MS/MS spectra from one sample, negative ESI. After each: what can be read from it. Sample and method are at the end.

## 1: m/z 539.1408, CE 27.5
61.9883:10 72.9931:39[C2HO3-] 109.0295:6[C6H5O2-] 123.0452:12[C7H7O2-] 133.0298:9[C8H5O2-] 135.0453:100[C8H7O2-] 151.0401:5[C8H7O3-] 161.0245:33[C9H5O3-] 179.0350:36[C9H7O4-] 197.0456:63[C9H9O5-] 341.0908:7 359.0993:85[C15H19O10- loss of C9H8O4] 360.1064:6 521.1345:8
Identity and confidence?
Composition C24H27O14-; not identified further. (p = 1.00).

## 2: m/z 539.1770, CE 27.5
59.0138:8[C2H3O2-] 71.0138:4[C3H3O2-] 108.0218:44[C6H4O2-•] 109.0296:39[C6H5O2-] 135.0453:8[C8H7O2-] 137.0973:3[C9H13O-] 152.0115:58[C7H4O4-•] 153.0195:20[C7H5O4-] 161.0244:17[C9H5O3-] 179.0355:4[C9H7O4-] 359.0773:5[C18H15O8- loss of C7H16O5] 477.1770:4[C24H29O10- loss of CH2O3] 495.1871:5[C24H31O11- loss of CO2] 539.1766:100[C25H31O13- (precursor)]
Best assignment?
Likely formula C25H32O13 ([M-H]-, ion C25H31O13-). (p = 0.97).

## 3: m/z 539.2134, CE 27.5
59.0138:8[C2H3O2-] 71.0140:3 117.0347:30[C8H5O-] 119.0502:15[C8H7O-] 135.0450:6[C8H7O2-] 145.0295:100[C9H5O2-] 146.0327:4 161.0246:8[C9H5O3-] 163.0401:19[C9H7O3-] 179.0349:4[C9H7O4-] 187.0400:4[C11H7O3-] 359.0760:2 495.2234:46[C25H35O10- loss of CO2] 496.2280:6
What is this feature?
Likely formula C26H36O12 ([M-H]-, ion C26H35O12-). (p = 0.92).

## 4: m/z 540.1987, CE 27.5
107.0377:7 116.0505:7[C8H6N-] 122.0613:45[C7H8NO-] 138.0562:19[C7H8NO2-] 152.0717:100[C8H10NO2-] 160.0404:23[C9H6NO2-] 190.0509:15[C10H8NO3-] 192.0667:72[C10H10NO3-] 325.1193:21[C18H17N2O4-] 355.1301:12[C19H19N2O5- loss of C8H11NO4] 357.1456:64[C19H21N2O5- loss of C8H9NO4] 464.1828:14[C25H26N3O6- loss of C2H4O3] 508.1722:26 540.1984:10[C27H30N3O9- (precursor)]
Annotation?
Likely formula C27H31N3O9 ([M-H]-, ion C27H30N3O9-). (p = 0.93).

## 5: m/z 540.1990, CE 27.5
107.0377:8 116.0508:8[C8H6N-] 122.0612:43[C7H8NO-] 138.0560:15[C7H8NO2-] 152.0717:100[C8H10NO2-] 160.0405:27[C9H6NO2-] 190.0508:13[C10H8NO3-] 192.0667:71[C10H10NO3-] 325.1193:32[C18H17N2O4-] 355.1298:13[C19H19N2O5- loss of C8H11NO4] 357.1454:57[C19H21N2O5- loss of C8H9NO4] 464.1827:16[C25H26N3O6- loss of C2H4O3] 508.1721:17 540.1988:8[C27H30N3O9- (precursor)]
What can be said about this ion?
Likely formula C27H31N3O9 ([M-H]-, ion C27H30N3O9-). (p = 0.93).

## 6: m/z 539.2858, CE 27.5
59.0138:67[C2H3O2-] 71.0138:23[C3H3O2-] 73.0295:9[C3H5O2-] 85.0295:14[C4H5O2-] 89.0245:8[C3H5O3-] 101.0245:17[C4H5O3-] 113.0245:18[C5H5O3-] 149.0971:4[C10H13O-] 161.0246:4[C9H5O3-] 167.1078:6[C10H15O2-] 479.2654:22[C26H39O8- loss of C2H4O2] 497.2771:5[C26H41O9- loss of C2H2O] 521.2759:5[C28H41O9- loss of H2O] 539.2861:100[C28H43O10- (precursor)]
Which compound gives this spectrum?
Composition C28H43O10-; not identified further. (p = 0.99).

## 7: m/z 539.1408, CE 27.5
61.9883:10 72.9931:39[C2HO3-] 109.0295:6[C6H5O2-] 123.0452:12[C7H7O2-] 133.0298:9[C8H5O2-] 135.0453:100[C8H7O2-] 151.0401:5[C8H7O3-] 161.0245:33[C9H5O3-] 179.0350:36[C9H7O4-] 197.0456:63[C9H9O5-] 341.0908:7 359.0993:85[C15H19O10- loss of C9H8O4] 360.1064:6 521.1345:8
Annotation?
Composition C24H27O14-; not identified further. (p = 1.00).

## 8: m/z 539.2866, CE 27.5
59.0138:44[C2H3O2-] 71.0138:19[C3H3O2-] 73.0295:25[C3H5O2-] 83.0139:6[C4H3O2-] 85.0296:3[C4H5O2-] 89.0245:5[C3H5O3-] 101.0245:20[C4H5O3-] 113.0245:4[C5H5O3-] 149.0973:5 161.0455:2[C6H9O5-] 167.1078:5 497.2761:5 521.2756:6 539.2861:100[C28H43O10- (precursor)]
What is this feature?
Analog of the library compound (C=C1C(OC2OC(CO)C(O)C(O)C2O)CC2C(C)(C)C(O)CCC2(C)C1CCC(C)=CCOC(=O)CC(=O)O); mass difference -30.0106, -CH2O. Formula C28H44O10, [M-H]-. The link is tentative.

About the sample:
Species named by the depositors: Perilla frutescens
Mass spectrometer: Q Exactive
Study: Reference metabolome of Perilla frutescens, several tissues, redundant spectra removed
